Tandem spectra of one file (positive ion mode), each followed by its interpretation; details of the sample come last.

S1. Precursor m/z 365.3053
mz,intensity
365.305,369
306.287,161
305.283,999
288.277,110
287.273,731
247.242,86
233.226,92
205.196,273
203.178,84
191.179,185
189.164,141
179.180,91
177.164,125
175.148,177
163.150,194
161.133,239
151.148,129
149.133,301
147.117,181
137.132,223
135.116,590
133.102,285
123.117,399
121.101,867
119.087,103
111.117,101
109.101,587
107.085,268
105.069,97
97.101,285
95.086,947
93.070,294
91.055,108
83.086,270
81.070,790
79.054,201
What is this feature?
Composition C23H41O3+; not identified further. Confidence 1.00. tR 7.2 min.
Peaks: 79.054 C6H7+; 81.070 C6H9+; 83.086 C6H11+; 91.055 C7H7+; 93.070 C7H9+; 95.086 C7H11+; 97.101 C7H13+; 105.069 C8H9+; 107.085 C8H11+; 109.101 C8H13+; 111.117 C8H15+; 121.101 C9H13+; 123.117 C9H15+; 133.102 C10H13+; 135.116 C10H15+; 137.132 C10H17+; 147.117 C11H15+; 149.133 C11H17+; 151.148 C11H19+; 161.133 C12H17+; 175.148 C13H19+; 177.164 C13H21+; 179.180 C13H23+; 189.164 C14H21+; 191.179 C14H23+; 205.196 C15H25+; 233.226 C17H29+; 247.242 C18H31+; 287.273 C21H35+ loss of C2H6O3; 305.283 C21H37O+ loss of C2H4O2; 365.305 C23H41O3+ (precursor)

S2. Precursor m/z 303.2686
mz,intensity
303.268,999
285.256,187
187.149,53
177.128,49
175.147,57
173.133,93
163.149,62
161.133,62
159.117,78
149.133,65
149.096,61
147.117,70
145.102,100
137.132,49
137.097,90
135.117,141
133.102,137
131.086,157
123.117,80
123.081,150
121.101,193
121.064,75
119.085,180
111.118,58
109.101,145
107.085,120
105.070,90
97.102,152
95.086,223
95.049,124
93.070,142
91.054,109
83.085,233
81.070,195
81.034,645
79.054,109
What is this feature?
Composition C21H35O+; not identified further. Confidence 1.00. tR 7.3 min.
Peaks: 79.054 C6H7+; 81.034 C5H5O+; 81.070 C6H9+; 83.085 C6H11+; 91.054 C7H7+; 93.070 C7H9+; 95.049 C6H7O+; 95.086 C7H11+; 97.102 C7H13+; 105.070 C8H9+; 107.085 C8H11+; 109.101 C8H13+; 111.118 C8H15+; 119.085 C9H11+; 121.064 C8H9O+; 121.101 C9H13+; 123.081 C8H11O+; 123.117 C9H15+; 133.102 C10H13+; 135.117 C10H15+; 137.097 C9H13O+; 137.132 C10H17+; 145.102 C11H13+; 147.117 C11H15+; 149.096 C10H13O+; 149.133 C11H17+; 159.117 C12H15+; 161.133 C12H17+; 173.133 C13H17+; 175.147 C13H19+; 177.128 C12H17O+; 187.149 C14H19+; 303.268 C21H35O+ (precursor)
Possible structures for C21H34O [M+H]+ (probability): 2-[(8Z,11Z)-heptadeca-8,11-dienyl]furan, CCCCCC=CCC=CCCCCCCCc1ccco1 (0.11); not listed (0.89)

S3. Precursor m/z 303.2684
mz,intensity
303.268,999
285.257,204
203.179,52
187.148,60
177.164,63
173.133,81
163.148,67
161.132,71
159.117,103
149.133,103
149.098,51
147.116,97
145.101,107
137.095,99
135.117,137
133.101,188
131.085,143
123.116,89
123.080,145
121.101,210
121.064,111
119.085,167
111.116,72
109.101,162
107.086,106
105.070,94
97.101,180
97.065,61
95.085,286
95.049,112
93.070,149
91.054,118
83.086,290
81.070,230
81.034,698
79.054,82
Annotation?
Composition C21H35O+; not identified further. Confidence 1.00. tR 7.3 min.
Peaks: 79.054 C6H7+; 81.034 C5H5O+; 81.070 C6H9+; 83.086 C6H11+; 91.054 C7H7+; 93.070 C7H9+; 95.049 C6H7O+; 95.085 C7H11+; 97.065 C6H9O+; 97.101 C7H13+; 105.070 C8H9+; 107.086 C8H11+; 109.101 C8H13+; 111.116 C8H15+; 119.085 C9H11+; 121.064 C8H9O+; 121.101 C9H13+; 123.080 C8H11O+; 123.116 C9H15+; 131.085 C10H11+; 133.101 C10H13+; 135.117 C10H15+; 137.095 C9H13O+; 145.101 C11H13+; 147.116 C11H15+; 149.133 C11H17+; 159.117 C12H15+; 161.132 C12H17+; 163.148 C12H19+; 173.133 C13H17+; 177.164 C13H21+; 187.148 C14H19+; 203.179 C15H23+; 285.257 C21H33+ loss of H2O; 303.268 C21H35O+ (precursor)

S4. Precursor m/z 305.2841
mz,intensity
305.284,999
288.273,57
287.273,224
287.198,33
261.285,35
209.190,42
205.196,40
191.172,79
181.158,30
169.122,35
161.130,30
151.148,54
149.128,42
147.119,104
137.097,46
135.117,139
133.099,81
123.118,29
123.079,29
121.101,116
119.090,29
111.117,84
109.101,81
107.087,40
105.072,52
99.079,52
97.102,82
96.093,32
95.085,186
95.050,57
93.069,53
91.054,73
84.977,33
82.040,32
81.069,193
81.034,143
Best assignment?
Composition C21H37O+; not identified further. Confidence 0.99. tR 7.2 min.
Peaks: 81.069 C6H9+; 91.054 C7H7+; 93.069 C7H9+; 95.050 C6H7O+; 95.085 C7H11+; 97.102 C7H13+; 109.101 C8H13+; 111.117 C8H15+; 121.101 C9H13+; 123.118 C9H15+; 135.117 C10H15+; 151.148 C11H19+; 181.158 C12H21O+; 209.190 C14H25O+ loss of C7H12; 287.273 C21H35+ loss of H2O; 305.284 C21H37O+ (precursor)

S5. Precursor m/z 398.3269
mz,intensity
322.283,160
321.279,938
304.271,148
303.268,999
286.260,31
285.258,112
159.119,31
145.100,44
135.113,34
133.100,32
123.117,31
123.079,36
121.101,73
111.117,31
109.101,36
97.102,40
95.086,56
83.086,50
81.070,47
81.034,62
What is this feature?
Level 3: related to the [M+NH4]+ ion of 1-Naphthalenepentanoic acid, decahydro-5-(methoxycarbonyl)-beta,5,8a-trimethyl-2-methylene-, C=C1CCC2C(C)(C(=O)OC)CCCC2(C)C1CCC(C)CC(=O)O, with +C2H6 (+30.0470 Da). Formula C23H40O4, [M+NH4]+. Treat the relationship as a lead only. tR 7.3 min.
Peaks: 81.070 C6H9+; 83.086 C6H11+; 95.086 C7H11+; 97.102 C7H13+; 109.101 C8H13+; 111.117 C8H15+; 121.101 C9H13+; 123.117 C9H15+; 133.100 C10H13+; 145.100 C11H13+; 285.258 C21H33+; 303.268 C21H35O+ loss of C2H9NO3; 321.279 C21H37O2+ loss of C2H7NO2

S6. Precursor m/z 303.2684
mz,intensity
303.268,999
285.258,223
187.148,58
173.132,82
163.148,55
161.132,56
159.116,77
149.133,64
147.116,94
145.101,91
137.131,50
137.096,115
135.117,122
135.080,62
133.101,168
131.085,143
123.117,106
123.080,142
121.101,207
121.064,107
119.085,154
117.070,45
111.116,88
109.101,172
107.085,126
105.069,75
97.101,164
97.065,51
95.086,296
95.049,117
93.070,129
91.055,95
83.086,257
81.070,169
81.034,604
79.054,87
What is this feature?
Composition C21H35O+; not identified further. Confidence 1.00. tR 7.3 min.
Peaks: 79.054 C6H7+; 81.034 C5H5O+; 81.070 C6H9+; 83.086 C6H11+; 91.055 C7H7+; 93.070 C7H9+; 95.049 C6H7O+; 95.086 C7H11+; 97.065 C6H9O+; 97.101 C7H13+; 105.069 C8H9+; 107.085 C8H11+; 109.101 C8H13+; 111.116 C8H15+; 117.070 C9H9+; 119.085 C9H11+; 121.064 C8H9O+; 121.101 C9H13+; 123.080 C8H11O+; 123.117 C9H15+; 131.085 C10H11+; 133.101 C10H13+; 135.080 C9H11O+; 135.117 C10H15+; 137.096 C9H13O+; 137.131 C10H17+; 145.101 C11H13+; 147.116 C11H15+; 149.133 C11H17+; 159.116 C12H15+; 161.132 C12H17+; 163.148 C12H19+; 173.132 C13H17+; 187.148 C14H19+; 285.258 C21H33+ loss of H2O; 303.268 C21H35O+ (precursor)

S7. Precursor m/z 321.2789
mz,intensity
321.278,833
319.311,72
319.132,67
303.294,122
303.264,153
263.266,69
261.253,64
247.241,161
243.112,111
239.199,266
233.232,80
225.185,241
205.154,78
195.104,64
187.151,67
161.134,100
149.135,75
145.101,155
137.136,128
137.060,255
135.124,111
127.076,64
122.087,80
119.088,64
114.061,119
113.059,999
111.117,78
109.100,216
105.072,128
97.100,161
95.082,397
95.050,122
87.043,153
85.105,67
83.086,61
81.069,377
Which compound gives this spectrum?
Composition C21H37O2+; not identified further. Confidence 0.97. tR 7.5 min.
Peaks: 83.086 C6H11+; 87.043 C4H7O2+; 95.050 C6H7O+; 97.100 C7H13+; 109.100 C8H13+; 111.117 C8H15+; 113.059 C6H9O2+; 137.060 C8H9O2+; 145.101 C11H13+; 225.185 C14H25O2+ loss of C7H12; 247.241 C18H31+ loss of C3H6O2; 321.278 C21H37O2+ (precursor)
Possible structures for C21H36O2 [M+H]+ (probability): pregnanediol, CC(O)C1CCC2C3CCC4CC(O)CCC4(C)C3CCC12C (0.36); bolasterone m, CC1CC2CC(O)CCC2(C)C2CCC3(C)C(CCC3(C)O)C12 (0.08); not listed (0.56)

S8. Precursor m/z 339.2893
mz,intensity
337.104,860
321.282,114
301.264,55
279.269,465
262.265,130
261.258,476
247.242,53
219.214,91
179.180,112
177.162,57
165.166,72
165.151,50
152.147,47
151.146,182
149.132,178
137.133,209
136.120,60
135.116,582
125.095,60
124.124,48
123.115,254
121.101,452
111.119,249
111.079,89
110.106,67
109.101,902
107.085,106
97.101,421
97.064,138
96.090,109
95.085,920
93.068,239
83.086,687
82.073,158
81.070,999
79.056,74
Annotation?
Composition C21H39O3+; not identified further. Likely class: Glycerolipids. Confidence 1.00. tR 7.1 min.
Peaks: 81.070 C6H9+; 83.086 C6H11+; 95.085 C7H11+; 97.064 C6H9O+; 97.101 C7H13+; 107.085 C8H11+; 109.101 C8H13+; 121.101 C9H13+; 125.095 C8H13O+; 135.116 C10H15+; 137.133 C10H17+; 149.132 C11H17+; 247.242 C18H31+ loss of C3H8O3; 261.258 C19H33+ loss of C2H6O3; 279.269 C19H35O+ loss of C2H4O2

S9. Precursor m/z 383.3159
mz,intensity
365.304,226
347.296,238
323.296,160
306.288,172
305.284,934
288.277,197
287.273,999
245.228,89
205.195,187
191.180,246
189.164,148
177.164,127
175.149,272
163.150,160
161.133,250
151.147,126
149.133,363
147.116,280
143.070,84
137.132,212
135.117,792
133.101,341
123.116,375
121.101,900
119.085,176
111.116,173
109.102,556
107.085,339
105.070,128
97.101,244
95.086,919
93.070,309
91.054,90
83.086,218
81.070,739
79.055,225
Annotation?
Likely formula C23H42O4 ([M+H]+, ion C23H43O4+). Likely class: Fatty Acyls. Confidence 0.93. tR 7.2 min.
Peaks: 79.055 C6H7+; 81.070 C6H9+; 83.086 C6H11+; 91.054 C7H7+; 93.070 C7H9+; 95.086 C7H11+; 97.101 C7H13+; 105.070 C8H9+; 107.085 C8H11+; 109.102 C8H13+; 111.116 C8H15+; 119.085 C9H11+; 121.101 C9H13+; 123.116 C9H15+; 133.101 C10H13+; 135.117 C10H15+; 137.132 C10H17+; 143.070 C7H11O3+; 147.116 C11H15+; 149.133 C11H17+; 151.147 C11H19+; 161.133 C12H17+; 175.149 C13H19+; 177.164 C13H21+; 189.164 C14H21+; 191.180 C14H23+; 205.195 C15H25+; 287.273 C21H35+ loss of C2H8O4; 305.284 C21H37O+ loss of C2H6O3; 365.304 C23H41O3+ loss of H2O
Possible structures for C23H42O4 [M+H]+ (probability): 2,4-dihydroxyhenicosa-12,15-dienyl acetate, CCCCCC=CCC=CCCCCCCCC(O)CC(O)COC(C)=O (0.37); not listed (0.63)

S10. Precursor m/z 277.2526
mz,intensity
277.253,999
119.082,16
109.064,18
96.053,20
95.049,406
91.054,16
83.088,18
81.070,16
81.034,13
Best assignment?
Composition C19H33O+; not identified further. Confidence 0.99. tR 7.3 min.
Peaks: 95.049 C6H7O+; 277.253 C19H33O+ (precursor)
Possible structures for C19H32O [M+H]+ (probability): 2-pentadec-14-enylfuran, C=CCCCCCCCCCCCCCc1ccco1 (0.11); not listed (0.89)

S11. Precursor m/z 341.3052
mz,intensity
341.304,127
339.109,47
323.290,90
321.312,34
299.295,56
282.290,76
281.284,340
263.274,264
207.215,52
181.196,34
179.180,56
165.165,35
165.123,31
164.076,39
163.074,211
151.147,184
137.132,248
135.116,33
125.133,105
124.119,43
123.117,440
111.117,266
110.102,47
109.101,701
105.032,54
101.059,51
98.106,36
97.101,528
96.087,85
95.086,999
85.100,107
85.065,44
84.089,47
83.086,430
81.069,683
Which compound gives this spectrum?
Composition C21H41O3+; not identified further. Confidence 0.99. tR 7.5 min.
Peaks: 81.069 C6H9+; 83.086 C6H11+; 85.065 C5H9O+; 85.100 C6H13+; 95.086 C7H11+; 97.101 C7H13+; 101.059 C5H9O2+; 109.101 C8H13+; 111.117 C8H15+; 123.117 C9H15+; 125.133 C9H17+; 137.132 C10H17+; 151.147 C11H19+; 179.180 C13H23+; 263.274 C19H35+ loss of C2H6O3; 281.284 C19H37O+ loss of C2H4O2; 299.295 C19H39O2+ loss of C2H2O; 341.304 C21H41O3+ (precursor)

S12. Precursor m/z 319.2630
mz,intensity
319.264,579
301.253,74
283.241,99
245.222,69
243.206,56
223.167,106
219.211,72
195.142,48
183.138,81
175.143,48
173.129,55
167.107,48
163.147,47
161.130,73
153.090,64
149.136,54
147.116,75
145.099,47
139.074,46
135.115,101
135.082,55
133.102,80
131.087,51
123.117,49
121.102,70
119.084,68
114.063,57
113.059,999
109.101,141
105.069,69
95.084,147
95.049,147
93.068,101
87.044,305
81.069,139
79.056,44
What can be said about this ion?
Composition C21H35O2+; not identified further. Confidence 1.00. tR 7.1 min.
Peaks: 81.069 C6H9+; 87.044 C4H7O2+; 95.049 C6H7O+; 109.101 C8H13+; 113.059 C6H9O2+; 121.102 C9H13+; 123.117 C9H15+; 133.102 C10H13+; 147.116 C11H15+; 153.090 C9H13O2+; 167.107 C10H15O2+; 183.138 C11H19O2+; 219.211 C16H27+; 283.241 C21H31+ loss of 2 H2O; 301.253 C21H33O+ loss of H2O; 319.264 C21H35O2+ (precursor)

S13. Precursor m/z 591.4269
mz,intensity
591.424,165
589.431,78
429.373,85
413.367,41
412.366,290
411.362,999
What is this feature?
Likely formula C35H58O7 ([M+H]+, ion C35H59O7+). Confidence 0.95. tR 7.2 min.
Peaks: 411.362 C29H47O+; 429.373 C29H49O2+; 591.424 C35H59O7+ (precursor)
Possible structures for C35H58O7 [M+H]+ (probability): CCC(CCC(C)C1CCC2C3C(=O)C=C4CC(OC5OC(CO)C(O)C(O)C5O)CCC4(C)C3CCC12C)C(C)C (0.47); not listed (0.53)

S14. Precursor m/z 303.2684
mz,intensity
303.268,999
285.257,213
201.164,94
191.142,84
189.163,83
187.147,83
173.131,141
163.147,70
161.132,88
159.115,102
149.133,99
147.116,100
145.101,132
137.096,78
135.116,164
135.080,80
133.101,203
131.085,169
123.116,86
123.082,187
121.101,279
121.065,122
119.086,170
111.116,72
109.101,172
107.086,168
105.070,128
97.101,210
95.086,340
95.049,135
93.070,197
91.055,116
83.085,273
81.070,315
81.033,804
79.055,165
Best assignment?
Composition C21H35O+; not identified further. Confidence 1.00. tR 7.2 min.
Peaks: 79.055 C6H7+; 81.033 C5H5O+; 81.070 C6H9+; 83.085 C6H11+; 91.055 C7H7+; 93.070 C7H9+; 95.049 C6H7O+; 95.086 C7H11+; 97.101 C7H13+; 105.070 C8H9+; 107.086 C8H11+; 109.101 C8H13+; 119.086 C9H11+; 121.065 C8H9O+; 121.101 C9H13+; 123.116 C9H15+; 131.085 C10H11+; 133.101 C10H13+; 135.080 C9H11O+; 135.116 C10H15+; 137.096 C9H13O+; 145.101 C11H13+; 147.116 C11H15+; 161.132 C12H17+; 163.147 C12H19+; 187.147 C14H19+; 189.163 C14H21+; 201.164 C15H21+; 285.257 C21H33+ loss of H2O; 303.268 C21H35O+ (precursor)

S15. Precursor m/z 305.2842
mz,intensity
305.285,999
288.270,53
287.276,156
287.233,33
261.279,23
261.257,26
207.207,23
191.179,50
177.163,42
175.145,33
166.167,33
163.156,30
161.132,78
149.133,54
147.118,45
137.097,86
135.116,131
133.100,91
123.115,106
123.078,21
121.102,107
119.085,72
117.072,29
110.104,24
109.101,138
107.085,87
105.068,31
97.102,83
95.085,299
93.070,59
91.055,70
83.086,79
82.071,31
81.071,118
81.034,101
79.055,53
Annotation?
Composition C21H37O+; not identified further. Confidence 0.99. tR 7.2 min.
Peaks: 81.034 C5H5O+; 83.086 C6H11+; 93.070 C7H9+; 95.085 C7H11+; 97.102 C7H13+; 107.085 C8H11+; 109.101 C8H13+; 119.085 C9H11+; 121.102 C9H13+; 133.100 C10H13+; 135.116 C10H15+; 149.133 C11H17+; 161.132 C12H17+; 177.163 C13H21+; 191.179 C14H23+; 261.257 C19H33+ loss of C2H4O; 305.285 C21H37O+ (precursor)

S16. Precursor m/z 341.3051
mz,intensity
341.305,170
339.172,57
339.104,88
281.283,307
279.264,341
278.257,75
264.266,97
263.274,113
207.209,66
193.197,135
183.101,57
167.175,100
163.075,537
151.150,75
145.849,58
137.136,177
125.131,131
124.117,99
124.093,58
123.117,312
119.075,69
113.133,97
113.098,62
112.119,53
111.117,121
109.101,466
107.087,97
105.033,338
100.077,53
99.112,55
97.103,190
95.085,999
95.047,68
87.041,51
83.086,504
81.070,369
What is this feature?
Composition C21H41O3+; not identified further. Confidence 0.98. tR 7.3 min.
Peaks: 81.070 C6H9+; 83.086 C6H11+; 95.085 C7H11+; 109.101 C8H13+; 111.117 C8H15+; 113.133 C8H17+; 123.117 C9H15+; 263.274 C19H35+ loss of C2H6O3; 281.283 C19H37O+ loss of C2H4O2; 341.305 C21H41O3+ (precursor)

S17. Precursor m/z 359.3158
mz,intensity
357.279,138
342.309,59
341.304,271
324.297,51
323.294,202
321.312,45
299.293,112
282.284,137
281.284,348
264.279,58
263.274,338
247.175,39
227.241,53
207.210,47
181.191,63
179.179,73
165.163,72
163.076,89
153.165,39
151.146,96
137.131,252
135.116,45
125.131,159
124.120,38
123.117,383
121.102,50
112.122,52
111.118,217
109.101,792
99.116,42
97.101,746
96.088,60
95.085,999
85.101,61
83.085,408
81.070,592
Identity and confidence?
Likely formula C21H42O4 ([M+H]+, ion C21H43O4+). Confidence 0.99. tR 7.5 min.
Peaks: 81.070 C6H9+; 83.085 C6H11+; 85.101 C6H13+; 95.085 C7H11+; 97.101 C7H13+; 109.101 C8H13+; 121.102 C9H13+; 123.117 C9H15+; 135.116 C10H15+; 165.163 C12H21+; 179.179 C13H23+; 281.284 C19H37O+ loss of C2H6O3; 299.293 C19H39O2+ loss of C2H4O2; 323.294 C21H39O2+ loss of 2 H2O; 341.304 C21H41O3+ loss of H2O
Possible structures for C21H42O4 [M+H]+ (probability): CCCCCCCCCCCCCCCC(O)CC(O)COC(C)=O (in silico) (0.15); not listed (0.85)

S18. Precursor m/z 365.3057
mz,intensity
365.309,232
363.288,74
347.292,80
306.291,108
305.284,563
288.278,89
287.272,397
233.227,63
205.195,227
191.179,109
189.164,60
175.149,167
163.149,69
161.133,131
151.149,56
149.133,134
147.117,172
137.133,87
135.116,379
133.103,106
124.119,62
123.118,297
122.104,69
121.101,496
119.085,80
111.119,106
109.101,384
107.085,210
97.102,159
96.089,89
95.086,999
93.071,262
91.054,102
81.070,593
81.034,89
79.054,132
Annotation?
Composition C23H41O3+; not identified further. Confidence 1.00. tR 7.2 min.
Peaks: 79.054 C6H7+; 81.034 C5H5O+; 81.070 C6H9+; 91.054 C7H7+; 95.086 C7H11+; 97.102 C7H13+; 107.085 C8H11+; 109.101 C8H13+; 119.085 C9H11+; 121.101 C9H13+; 135.116 C10H15+; 147.117 C11H15+; 149.133 C11H17+; 151.149 C11H19+; 161.133 C12H17+; 163.149 C12H19+; 175.149 C13H19+; 189.164 C14H21+; 191.179 C14H23+; 205.195 C15H25+; 233.227 C17H29+; 305.284 C21H37O+ loss of C2H4O2; 365.309 C23H41O3+ (precursor)

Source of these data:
Source: Homo sapiens
Mass spectrometer: maXis
Preparation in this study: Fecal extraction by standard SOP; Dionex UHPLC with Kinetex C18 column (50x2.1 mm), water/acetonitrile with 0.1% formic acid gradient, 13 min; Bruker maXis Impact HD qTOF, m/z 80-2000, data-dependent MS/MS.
Material: feces
Study: Danone fermentation study
Repository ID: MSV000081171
